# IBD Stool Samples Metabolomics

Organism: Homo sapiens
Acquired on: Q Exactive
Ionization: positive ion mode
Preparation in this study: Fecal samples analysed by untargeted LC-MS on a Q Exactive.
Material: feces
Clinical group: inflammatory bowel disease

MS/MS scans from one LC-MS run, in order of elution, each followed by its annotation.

{"title": 1, "selected_ion_mz": 454.2303, "charge": "1+", "rt_sec": 97, "peaks": [[242.114, 5, "C10H16N3O4+"], [214.128, 10], [213.124, 100, "C10H17N2O3+"], [209.093, 3], [181.098, 3], [144.081, 2], [131.082, 3], [116.071, 25, "C5H10NO2+"], [114.055, 15, "C5H8NO2+"], [101.071, 30, "C4H9N2O+"], [91.890, 4], [86.060, 4], [84.045, 13, "C4H6NO+"], [70.066, 46, "C4H8N+"]]}
Call: Composition C20H32N5O7+; not identified further. Likely class: Polypeptides.

{"title": 2, "selected_ion_mz": 343.1983, "charge": "1+", "rt_sec": 98, "peaks": [[229.155, 31, "C11H21N2O3+"], [213.087, 16, "C9H13N2O4+"], [201.124, 20, "C9H17N2O3+"], [200.140, 76, "C9H18N3O2+"], [185.092, 50, "C8H13N2O3+"], [183.113, 25, "C9H15N2O2+"], [178.073, 15], [155.118, 19, "C8H15N2O+"], [116.071, 98, "C5H10NO2+"], [89.060, 14, "C4H9O2+"], [86.097, 99, "C5H12N+"], [85.029, 25, "C4H5O2+"], [84.081, 14, "C5H10N+"], [70.065, 100, "C4H8N+"]]}
Call: C15H27N4O5+; most likely C15H26N4O5 as [M+H]+. No structure assigned.
Structure candidates for C15H26N4O5 [M+H]+, most likely first: Asn-Ile-Pro, CCC(C)C(NC(=O)C(N)CC(N)=O)C(=O)N1CCCC1C(=O)O: 0.11 | Asn-Leu-Pro, CC(C)CC(NC(=O)C(N)CC(N)=O)C(=O)N1CCCC1C(=O)O: 0.06 | something else: 0.83

{"title": 3, "selected_ion_mz": 359.2297, "charge": "1+", "rt_sec": 101, "peaks": [[341.219, 25, "C16H29N4O4+ (loss of H2O)"], [268.027, 28], [259.039, 25], [224.140, 25, "C11H18N3O2+"], [214.155, 25, "C10H20N3O2+"], [197.129, 71, "C10H17N2O2+"], [196.145, 64, "C10H18N3O+"], [129.066, 27, "C5H9N2O2+"], [118.086, 79, "C5H12NO2+"], [116.071, 39, "C5H10NO2+"], [86.097, 100, "C5H12N+"], [85.029, 24, "C4H5O2+"], [72.081, 68, "C4H10N+"], [70.065, 36, "C4H8N+"]]}
Call: C16H31N4O5+; most likely C16H30N4O5 as [M+H]+. No structure assigned.
Structure candidates for C16H30N4O5 [M+H]+, most likely first: Gln-Leu-Val, CC(C)CC(NC(=O)C(N)CCC(N)=O)C(=O)NC(C(=O)O)C(C)C: 0.12 | Gln-Ile-Val, CCC(C)C(NC(=O)C(N)CCC(N)=O)C(=O)NC(C(=O)O)C(C)C: 0.08 | something else: 0.80

{"title": 4, "selected_ion_mz": 161.1075, "charge": "1+", "rt_sec": 103, "peaks": [[145.084, 12], [145.029, 3], [144.081, 100, "C10H10N+ (loss of NH3)"], [139.983, 8], [138.035, 5], [135.044, 3], [132.970, 3], [117.070, 3], [116.967, 2], [114.964, 2], [113.964, 2], [101.060, 2], [85.029, 3], [84.960, 8]]}
Call: C10H13N2+; most likely C10H12N2 as [M+H]+. No structure assigned.
Structure candidates for C10H12N2 [M+H]+, most likely first: Tryptamine, NCCc1c[nH]c2ccccc12: 0.37 | 1-(1H-indol-3-yl)ethanamine, CC(N)c1c[nH]c2ccccc12: 0.03 | something else: 0.60

{"title": 5, "selected_ion_mz": 300.1920, "charge": "1+", "rt_sec": 103, "peaks": [[205.048, 28], [197.129, 28, "C10H17N2O2+"], [187.037, 9], [185.129, 10, "C9H17N2O2+"], [169.098, 23, "C8H13N2O2+"], [157.134, 32, "C8H17N2O+"], [141.103, 20, "C7H13N2O+"], [129.066, 9, "C5H9N2O2+"], [116.071, 100, "C5H10NO2+"], [89.060, 19], [86.097, 91, "C5H12N+"], [84.081, 14, "C5H10N+"], [72.081, 14, "C4H10N+"], [70.066, 76, "C4H8N+"]]}
Call: C14H26N3O4+; most likely C14H25N3O4 as [M+H]+. No structure assigned.
Structure candidates for C14H25N3O4 [M+H]+, most likely first: Ala-Ile-Pro, CCC(C)C(NC(=O)C(C)N)C(=O)N1CCCC1C(=O)O: 0.50 | Ala-Leu-Pro, CC(C)CC(NC(=O)C(C)N)C(=O)N1CCCC1C(=O)O: 0.04 | Leu-Ala-Pro, CC(C)CC(N)C(=O)NC(C)C(=O)N1CCCC1C(=O)O: 0.03 | something else: 0.43

{"title": 6, "selected_ion_mz": 305.0772, "charge": "1+", "rt_sec": 103, "peaks": [[305.077, 100, "C14H13N2O6+ (precursor)"], [287.067, 7, "C14H11N2O5+ (loss of H2O)"], [227.029, 13, "C8H7N2O6+ (loss of C6H6)"], [215.082, 17, "C12H11N2O2+ (loss of C2H2O4)"], [199.051, 12, "C11H7N2O2+"], [190.050, 48, "C10H8NO3+"], [189.066, 8, "C10H9N2O2+"], [187.087, 11, "C11H11N2O+"], [173.043, 8], [172.040, 100, "C10H6NO2+"], [144.045, 24, "C9H6NO+"], [139.040, 12, "C7H7O3+"], [116.050, 10, "C8H6N+"], [86.097, 8]]}
Call: C14H13N2O6+; most likely C14H12N2O6 as [M+H]+. No structure assigned.
Structure candidates for C14H12N2O6 [M+H]+, most likely first: 2-(2-oxo-1,2-dihydroquinoline-4-carboxamido)succinic acid, O=C(O)CC(NC(=O)c1cc(O)nc2ccccc12)C(=O)O: 0.30 | something else: 0.70

{"title": 7, "selected_ion_mz": 344.1823, "charge": "1+", "rt_sec": 104, "peaks": [[229.155, 18, "C11H21N2O3+"], [213.088, 8, "C9H13N2O4+"], [201.124, 11, "C9H17N2O3+"], [200.140, 24, "C9H18N3O2+"], [199.182, 13, "C11H23N2O+"], [197.130, 11, "C10H17N2O2+"], [185.093, 18, "C8H13N2O3+"], [120.066, 27, "C4H10NO3+"], [116.071, 38, "C5H10NO2+"], [86.097, 100, "C5H12N+"], [84.081, 8, "C5H10N+"], [74.060, 10, "C3H8NO+"], [72.081, 16, "C4H10N+"], [70.066, 54, "C4H8N+"]]}
Call: C15H26N3O6+; most likely C15H25N3O6 as [M+H]+. No structure assigned.

{"title": 8, "selected_ion_mz": 293.1498, "charge": "1+", "rt_sec": 107, "peaks": [[293.150, 22, "C15H21N2O4+ (precursor)"], [275.139, 13, "C15H19N2O3+ (loss of H2O)"], [258.113, 15, "C15H16NO3+ (loss of H2O + NH3)"], [246.113, 13, "C14H16NO3+ (loss of CH5NO)"], [205.098, 11, "C11H13N2O2+ (loss of C4H8O2)"], [188.071, 22, "C11H10NO2+"], [185.108, 20, "C12H13N2+"], [166.087, 28, "C9H12NO2+"], [149.060, 11, "C9H9O2+"], [145.084, 14], [144.081, 100, "C10H10N+"], [120.081, 43, "C8H10N+"], [86.097, 12, "C5H12N+"], [84.045, 12, "C4H6NO+"]]}
Call: Composition C15H21N2O4+; not identified further.

{"title": 9, "selected_ion_mz": 296.0770, "charge": "1+", "rt_sec": 107, "peaks": [[278.114, 3], [237.076, 23, "C12H13O5+ (loss of CHNO2)"], [191.118, 6], [167.090, 3], [166.087, 16, "C9H12NO2+"], [164.043, 9], [163.039, 100, "C9H7O3+"], [149.060, 3], [145.029, 5, "C9H5O2+"], [135.044, 3], [121.084, 3], [120.081, 30, "C8H10N+"], [86.097, 4], [84.045, 7, "C4H6NO+"]]}
Call: C13H14NO7+; most likely C13H13NO7 as [M+H]+. No structure assigned.
Structure candidates for C13H13NO7 [M+H]+, most likely first: N-Caffeoyl-aspartic acid, O=C(O)CC(NC(=O)C=Cc1ccc(O)c(O)c1)C(=O)O: 0.46 | something else: 0.54

{"title": 10, "selected_ion_mz": 135.0446, "charge": "1+", "rt_sec": 112, "peaks": [[135.045, 60, "C8H7O2+ (precursor)"], [125.003, 10], [107.049, 84, "C7H7O+ (loss of CO)"], [106.992, 6], [97.008, 7], [95.060, 9], [95.049, 12], [93.070, 9], [91.054, 100, "C7H7+ (loss of CO2)"], [88.039, 12], [86.097, 6], [79.055, 43, "C6H7+ (loss of C2O2)"], [74.024, 20], [59.050, 6]]}
Call: Composition C8H7O2+; not identified further.
Structure candidates, most likely first: Phthalide, O=C1OCc2ccccc21 as [M+H]+: 0.20 | Mandelic acid, O=C(O)C(O)c1ccccc1 as [M+H-H2O]+: 0.13 | 4-(Hydroxymethyl)benzoic acid, O=C(O)c1ccc(CO)cc1 as [M+H-H2O]+: 0.03 | something else: 0.64

{"title": 11, "selected_ion_mz": 486.2567, "charge": "1+", "rt_sec": 115, "peaks": [[230.158, 10], [230.114, 8, "C9H16N3O4+"], [229.155, 96, "C11H21N2O3+"], [212.103, 17, "C9H14N3O3+"], [195.078, 7, "C9H11N2O3+"], [187.108, 15, "C8H15N2O3+"], [129.103, 13, "C6H13N2O+"], [129.066, 9, "C5H9N2O2+"], [116.071, 10, "C5H10NO2+"], [86.097, 21, "C5H12N+"], [84.081, 15, "C5H10N+"], [84.045, 13, "C4H6NO+"], [72.081, 9, "C4H10N+"], [70.066, 100, "C4H8N+"]]}
Call: C21H36N5O8+; most likely C21H35N5O8 as [M+H]+. No structure assigned.
Structure candidates for C21H35N5O8 [M+H]+, most likely first: CC(C)CC(NC(=O)C1CCCN1C(=O)C(CCC(N)=O)NC(=O)C(N)CCC(=O)O)C(=O)O (in silico): 0.06 | CCC(C)C(NC(=O)C1CCCN1C(=O)C(CCC(N)=O)NC(=O)C(N)CCC(=O)O)C(=O)O (in silico): 0.05 | something else: 0.89

{"title": 12, "selected_ion_mz": 620.3256, "charge": "1+", "rt_sec": 116, "peaks": [[467.225, 24, "C19H35N2O11+"], [396.190, 25], [368.158, 22, "C15H22N5O6+"], [299.136, 31, "C12H19N4O5+"], [246.109, 36, "C9H16N3O5+"], [228.098, 100, "C9H14N3O4+"], [200.104, 28, "C8H14N3O3+"], [187.108, 33, "C8H15N2O3+"], [159.113, 57, "C7H15N2O2+"], [159.077, 20, "C6H11N2O3+"], [74.060, 37, "C3H8NO+"], [72.081, 79, "C4H10N+"], [70.066, 25, "C4H8N+"], [60.045, 21, "C2H6NO+"]]}
Call: C25H46N7O11+; most likely C25H45N7O11 as [M+H]+. No structure assigned.

{"title": 13, "selected_ion_mz": 371.1930, "charge": "1+", "rt_sec": 117, "peaks": [[230.114, 29, "C9H16N3O4+"], [213.087, 29, "C9H13N2O4+"], [196.061, 64, "C9H10NO4+"], [195.077, 41, "C9H11N2O3+"], [185.093, 28, "C8H13N2O3+"], [142.087, 46, "C7H12NO2+"], [129.103, 38, "C6H13N2O+"], [116.071, 100, "C5H10NO2+"], [114.092, 82, "C6H12NO+"], [87.055, 98, "C3H7N2O+"], [86.097, 47, "C5H12N+"], [84.081, 29, "C5H10N+"], [72.081, 45, "C4H10N+"], [70.065, 48, "C4H8N+"]]}
Call: C16H27N4O6+; most likely C16H26N4O6 as [M+H]+. No structure assigned.
Structure candidates for C16H26N4O6 [M+H]+, most likely first: CC(=O)NC(C(=O)NC(CC(N)=O)C(=O)N1CCCC1C(=O)O)C(C)C (in silico): 0.10 | something else: 0.90

{"title": 14, "selected_ion_mz": 502.2528, "charge": "1+", "rt_sec": 121, "peaks": [[245.186, 7, "C12H25N2O3+"], [230.158, 9], [229.155, 93, "C11H21N2O3+"], [199.108, 8, "C9H15N2O3+"], [185.093, 9, "C8H13N2O3+"], [183.150, 10, "C10H19N2O+"], [129.103, 15, "C6H13N2O+"], [86.097, 59, "C5H12N+"], [84.081, 7, "C5H10N+"], [84.045, 9, "C4H6NO+"], [74.060, 7, "C3H8NO+"], [72.081, 11, "C4H10N+"], [70.065, 100, "C4H8N+"], [60.045, 9, "C2H6NO+"]]}
Call: C21H36N5O9+; most likely C21H35N5O9 as [M+H]+. No structure assigned.

{"title": 15, "selected_ion_mz": 334.1800, "charge": "1+", "rt_sec": 121, "peaks": [[316.130, 38], [289.039, 57], [270.124, 39], [205.098, 28, "C11H13N2O2+"], [189.074, 13], [188.071, 96], [185.129, 27, "C9H17N2O2+"], [157.134, 100, "C8H17N2O+"], [150.059, 22, "C5H12NO2S+"], [132.081, 26, "C9H10N+"], [130.066, 61, "C9H8N+"], [86.097, 94, "C5H12N+"], [84.045, 25, "C4H6NO+"], [70.065, 17, "C4H8N+"]]}
Call: C14H28N3O4S+; most likely C14H27N3O4S as [M+H]+. No structure assigned.
Structure candidates for C14H27N3O4S [M+H]+, most likely first: Ala-Ile-Met, CCC(C)C(NC(=O)C(C)N)C(=O)NC(CCSC)C(=O)O: 0.30 | Ala-Leu-Met, CSCCC(NC(=O)C(CC(C)C)NC(=O)C(C)N)C(=O)O: 0.08 | something else: 0.62

{"title": 16, "selected_ion_mz": 207.0658, "charge": "1+", "rt_sec": 122, "peaks": [[207.066, 30, "C11H11O4+ (precursor)"], [189.055, 24, "C11H9O3+ (loss of H2O)"], [179.071, 31, "C10H11O3+ (loss of CO)"], [177.055, 21, "C10H9O3+ (loss of CH2O)"], [165.055, 19, "C9H9O3+ (loss of C2H2O)"], [162.055, 86], [161.060, 93, "C10H9O2+ (loss of CH2O2)"], [158.081, 15], [147.044, 39, "C9H7O2+ (loss of C2H4O2)"], [143.050, 30, "C10H7O+ (loss of CH2O2 + H2O)"], [133.065, 19, "C9H9O+ (loss of C2H2O3)"], [123.044, 100, "C7H7O2+ (loss of C4H4O2)"], [104.053, 18], [84.960, 18]]}
Call: Composition C11H11O4+; not identified further.

{"title": 17, "selected_ion_mz": 552.3044, "charge": "1+", "rt_sec": 122, "peaks": [[421.208, 8, "C20H29N4O6+"], [295.166, 9, "C15H23N2O4+"], [283.060, 4, "C16H11O5+"], [258.145, 8, "C11H20N3O4+"], [241.138, 6], [240.134, 45, "C11H18N3O3+"], [222.124, 13, "C11H16N3O2+"], [163.039, 4, "C9H7O3+"], [136.076, 36, "C8H10NO+"], [130.106, 7], [129.103, 100, "C6H13N2O+"], [86.097, 5, "C5H12N+"], [84.081, 26, "C5H10N+"], [84.044, 5, "C4H6NO+"]]}
Call: C26H42N5O8+; most likely C26H41N5O8 as [M+H]+. No structure assigned.
Structure candidates for C26H41N5O8 [M+H]+, most likely first: CCC(C)C(NC(=O)C(Cc1ccc(O)cc1)NC(=O)C(CCCCN)NC(=O)C(N)CCC(=O)O)C(=O)O (in silico): 0.06 | CC(C)CC(NC(=O)C(Cc1ccc(O)cc1)NC(=O)C(CCCCN)NC(=O)C(N)CCC(=O)O)C(=O)O (in silico): 0.05 | something else: 0.89

{"title": 18, "selected_ion_mz": 502.2877, "charge": "1+", "rt_sec": 124, "peaks": [[286.140, 16, "C12H20N3O5+"], [268.129, 41, "C12H18N3O4+"], [231.098, 19, "C9H15N2O5+"], [201.124, 22, "C9H17N2O3+"], [185.093, 27, "C8H13N2O3+"], [183.113, 18, "C9H15N2O2+"], [173.129, 43, "C8H17N2O2+"], [157.097, 46, "C7H13N2O2+"], [129.103, 15, "C6H13N2O+"], [86.097, 46, "C5H12N+"], [84.045, 22, "C4H6NO+"], [74.060, 54, "C3H8NO+"], [72.081, 40, "C4H10N+"], [70.065, 100, "C4H8N+"]]}
Call: C22H40N5O8+; most likely C22H39N5O8 as [M+H]+. No structure assigned.

{"title": 19, "selected_ion_mz": 269.1136, "charge": "1+", "rt_sec": 125, "peaks": [[269.114, 29, "C12H17N2O5+ (precursor)"], [251.139, 11], [223.108, 16, "C11H15N2O3+ (loss of CH2O2)"], [206.101, 14], [205.098, 100, "C11H13N2O2+ (loss of CH2O2 + H2O)"], [197.129, 18, "C10H17N2O2+ (loss of C2O3)"], [179.090, 10], [178.087, 98, "C10H12NO2+ (loss of C2H5NO3)"], [161.107, 53, "C10H13N2+"], [134.097, 78, "C9H12N+"], [120.081, 11, "C8H10N+"], [86.097, 26, "C5H12N+"], [84.081, 22, "C5H10N+"], [70.066, 15, "C4H8N+"]]}
Call: Composition C12H17N2O5+; not identified further.

{"title": 20, "selected_ion_mz": 188.0711, "charge": "1+", "rt_sec": 126, "peaks": [[188.071, 47, "C11H10NO2+ (precursor)"], [171.064, 14], [170.060, 100, "C11H8NO+ (loss of H2O)"], [159.113, 8], [146.060, 39, "C9H8NO+ (loss of C2H2O)"], [144.081, 11, "C10H10N+ (loss of CO2)"], [143.118, 7], [142.065, 18, "C10H8N+ (loss of CH2O2)"], [107.086, 9], [104.053, 9], [100.076, 15], [86.097, 14], [84.045, 8, "C4H6NO+"], [72.081, 25]]}
Call: Composition C11H10NO2+; not identified further. May be an in-source fragment.

{"title": 21, "selected_ion_mz": 423.2244, "charge": "1+", "rt_sec": 128, "peaks": [[277.155, 14, "C15H21N2O3+"], [249.160, 45, "C14H21N2O2+"], [215.140, 11, "C10H19N2O3+"], [182.081, 10, "C9H12NO3+"], [147.077, 8, "C5H11N2O3+"], [136.076, 100, "C8H10NO+"], [129.103, 9, "C6H13N2O+"], [120.081, 10, "C8H10N+"], [110.072, 8, "C5H8N3+"], [86.097, 72, "C5H12N+"], [84.081, 10, "C5H10N+"], [84.045, 9, "C4H6NO+"], [72.081, 9, "C4H10N+"], [70.066, 16, "C4H8N+"]]}
Call: C20H31N4O6+; most likely C20H30N4O6 as [M+H]+. No structure assigned.

{"title": 22, "selected_ion_mz": 425.2401, "charge": "1+", "rt_sec": 133, "peaks": [[214.127, 11], [213.124, 100, "C10H17N2O3+"], [197.129, 1], [136.076, 1], [129.102, 2], [120.081, 2], [116.071, 18, "C5H10NO2+"], [110.072, 1], [86.097, 5, "C5H12N+"], [84.081, 2], [73.085, 1], [72.081, 26, "C4H10N+"], [71.069, 3], [70.065, 55, "C4H8N+"]]}
Call: Composition C20H33N4O6+; not identified further.

{"title": 23, "selected_ion_mz": 673.3525, "charge": "1+", "rt_sec": 133, "peaks": [[485.236, 15, "C20H33N6O8+"], [386.167, 44], [358.173, 16, "C14H24N5O6+"], [341.146, 22], [287.099, 86], [269.089, 20, "C10H13N4O5+"], [199.145, 15, "C10H19N2O2+"], [173.056, 29, "C6H9N2O4+"], [172.072, 19, "C6H10N3O3+"], [171.149, 19, "C9H19N2O+"], [87.055, 100, "C3H7N2O+"], [86.097, 20, "C5H12N+"], [72.081, 42, "C4H10N+"], [70.065, 23, "C4H8N+"]]}
Call: C28H49N8O11+; most likely C28H48N8O11 as [M+H]+. No structure assigned.

{"title": 24, "selected_ion_mz": 280.0821, "charge": "1+", "rt_sec": 134, "peaks": [[235.144, 3], [221.081, 4], [177.055, 2], [158.118, 2], [148.048, 11], [147.044, 100, "C9H7O2+"], [136.076, 3], [120.081, 2], [119.049, 4, "C8H7O+"], [96.045, 9, "C5H6NO+"], [86.097, 5], [84.081, 2], [72.081, 1], [70.065, 2]]}
Call: Composition C13H14NO6+; not identified further.

{"title": 25, "selected_ion_mz": 474.2568, "charge": "1+", "rt_sec": 135, "peaks": [[357.177, 12, "C15H25N4O6+"], [244.093, 38, "C9H14N3O5+"], [231.170, 17, "C11H23N2O3+"], [226.082, 16, "C9H12N3O4+"], [216.098, 24, "C8H14N3O4+"], [199.072, 13, "C8H11N2O4+"], [181.061, 9, "C8H9N2O3+"], [157.061, 8, "C6H9N2O3+"], [102.055, 21, "C4H8NO2+"], [87.055, 14, "C3H7N2O+"], [86.097, 100, "C5H12N+"], [84.045, 8, "C4H6NO+"], [72.081, 28, "C4H10N+"], [70.066, 15, "C4H8N+"]]}
Call: C20H36N5O8+; most likely C20H35N5O8 as [M+H]+. No structure assigned. Likely class: Polypeptides.
Structure candidates for C20H35N5O8 [M+H]+, most likely first: CC(C)CC(NC(=O)C(CCC(=O)O)NC(=O)C(N)CC(N)=O)C(=O)NC(C(=O)O)C(C)C (in silico): 0.10 | CCC(C)C(NC(=O)C(CCC(=O)O)NC(=O)C(N)CC(N)=O)C(=O)NC(C(=O)O)C(C)C (in silico): 0.03 | something else: 0.87

{"title": 26, "selected_ion_mz": 304.1660, "charge": "1+", "rt_sec": 138, "peaks": [[304.166, 6, "C16H22N3O3+ (precursor)"], [288.143, 11], [287.139, 58, "C16H19N2O3+ (loss of NH3)"], [259.144, 7, "C15H19N2O2+ (loss of CH3NO)"], [205.098, 5, "C11H13N2O2+ (loss of C5H9NO)"], [188.071, 9, "C11H10NO2+"], [170.060, 23, "C11H8NO+"], [160.095, 11], [159.092, 100, "C10H11N2+"], [144.081, 40, "C10H10N+"], [132.081, 27, "C9H10N+"], [130.066, 17, "C9H8N+"], [116.071, 9, "C5H10NO2+"], [72.081, 22, "C4H10N+"]]}
Call: Composition C16H22N3O3+; not identified further.

{"title": 27, "selected_ion_mz": 330.2392, "charge": "1+", "rt_sec": 141, "peaks": [[253.107, 14], [213.160, 17, "C11H21N2O2+"], [185.165, 38, "C10H21N2O+"], [169.086, 18, "C9H13O3+"], [151.076, 81, "C9H11O2+"], [137.079, 11], [136.076, 19, "C8H10NO+"], [123.081, 77, "C8H11O+"], [105.070, 16, "C8H9+"], [95.086, 18, "C7H11+"], [86.097, 43, "C5H12N+"], [85.029, 100, "C4H5O2+"], [72.081, 32, "C4H10N+"], [60.081, 29, "C3H10N+"]]}
Call: C16H32N3O4+; most likely C16H31N3O4 as [M+H]+. No structure assigned.
Structure candidates for C16H31N3O4 [M+H]+, most likely first: Ile-Val-Val, CCC(C)C(N)C(=O)NC(C(=O)NC(C(=O)O)C(C)C)C(C)C: 0.05 | Leu-Val-Val, CC(C)CC(N)C(=O)NC(C(=O)NC(C(=O)O)C(C)C)C(C)C: 0.05 | something else: 0.90

{"title": 28, "selected_ion_mz": 623.3776, "charge": "1+", "rt_sec": 142, "peaks": [[398.212, 21], [397.209, 100, "C18H29N4O6+"], [301.159, 9], [300.156, 61, "C13H22N3O5+"], [227.176, 6, "C12H23N2O2+"], [204.107, 5], [203.103, 53, "C8H15N2O4+"], [199.181, 9, "C11H23N2O+"], [195.113, 20, "C10H15N2O2+"], [167.118, 9, "C9H15N2O+"], [126.055, 39, "C6H8NO2+"], [98.060, 28, "C5H8NO+"], [86.097, 22, "C5H12N+"], [70.066, 77, "C4H8N+"]]}
Call: C30H51N6O8+; most likely C30H50N6O8 as [M+H]+. No structure assigned.

{"title": 29, "selected_ion_mz": 330.1914, "charge": "1+", "rt_sec": 143, "peaks": [[330.191, 100, "C16H28NO6+ (precursor)"], [253.107, 12, "C13H17O5+ (loss of C3H11NO)"], [199.145, 11], [171.149, 26], [169.086, 15, "C9H13O3+"], [151.076, 68, "C9H11O2+"], [136.076, 22, "C8H10NO+"], [123.081, 58, "C8H11O+"], [105.070, 11, "C8H9+"], [95.086, 13, "C7H11+"], [86.097, 11, "C5H12N+"], [85.029, 71, "C4H5O2+"], [72.081, 42, "C4H10N+"], [60.081, 21, "C3H10N+"]]}
Call: [M+H]+ of CAR 9:2;O2, C16H27NO6 (rule-based lipid annotation).

{"title": 30, "selected_ion_mz": 325.1916, "charge": "1+", "rt_sec": 144, "peaks": [[325.191, 100, "C20H25N2O2+ (precursor)"], [307.129, 20], [211.133, 10], [208.029, 10], [191.082, 62, "C10H11N2O2+"], [175.123, 21, "C11H15N2+"], [148.112, 10, "C10H14N+"], [136.076, 10, "C8H10NO+"], [120.081, 10, "C8H10N+"], [116.071, 19, "C5H10NO2+"], [86.097, 39, "C5H12N+"], [84.081, 24, "C5H10N+"], [72.081, 21, "C4H10N+"], [70.066, 36, "C4H8N+"]]}
Call: Best ion formula, uncertain: C20H25N2O2+.

{"title": 31, "selected_ion_mz": 236.0921, "charge": "1+", "rt_sec": 147, "peaks": [[236.092, 4, "C12H14NO4+ (precursor)"], [190.087, 1], [147.045, 1], [122.032, 6], [121.029, 100, "C7H5O2+"], [120.081, 1], [117.074, 1], [116.071, 24, "C5H10NO2+"], [70.066, 14, "C4H8N+"]]}
Call: C12H14NO4+; most likely C12H13NO4 as [M+H]+. No structure assigned.

{"title": 32, "selected_ion_mz": 489.2574, "charge": "1+", "rt_sec": 148, "peaks": [[243.134, 98, "C11H19N2O4+"], [229.119, 24, "C10H17N2O4+"], [215.139, 22, "C10H19N2O3+"], [211.108, 28, "C10H15N2O3+"], [201.124, 69, "C9H17N2O3+"], [197.129, 51, "C10H17N2O2+"], [187.145, 40, "C9H19N2O2+"], [183.113, 80, "C9H15N2O2+"], [132.102, 50, "C6H14NO2+"], [102.055, 68, "C4H8NO2+"], [86.097, 100, "C5H12N+"], [84.045, 34, "C4H6NO+"], [72.081, 47, "C4H10N+"], [70.066, 32, "C4H8N+"]]}
Call: C21H37N4O9+; most likely C21H36N4O9 as [M+H]+. No structure assigned.
Structure candidates for C21H36N4O9 [M+H]+, most likely first: CC(C)CC(NC(=O)C(CCC(=O)O)NC(=O)C(CCC(=O)O)NC(=O)C(N)C(C)C)C(=O)O (in silico): 0.09 | CCC(C)C(NC(=O)C(CCC(=O)O)NC(=O)C(CCC(=O)O)NC(=O)C(N)C(C)C)C(=O)O (in silico): 0.03 | something else: 0.88

{"title": 33, "selected_ion_mz": 354.1227, "charge": "1+", "rt_sec": 149, "peaks": [[354.123, 100, "C17H18FN3NaO3+ (precursor)"], [332.141, 6], [251.151, 4], [241.116, 4], [215.139, 7], [197.129, 10], [177.103, 8, "C10H13N2O+"], [166.062, 4, "C7H8N3O2+"], [150.054, 4, "C8H8NO2+"], [120.081, 11, "C8H10N+"], [110.072, 9, "C5H8N3+"], [86.097, 28, "C5H12N+"], [84.045, 7, "C4H6NO+"], [70.065, 12, "C4H8N+"]]}
Call: C17H18FN3NaO3+; most likely C17H18FN3O3 as [M+Na]+. No structure assigned. Another ion of the same compound would help confirm this.
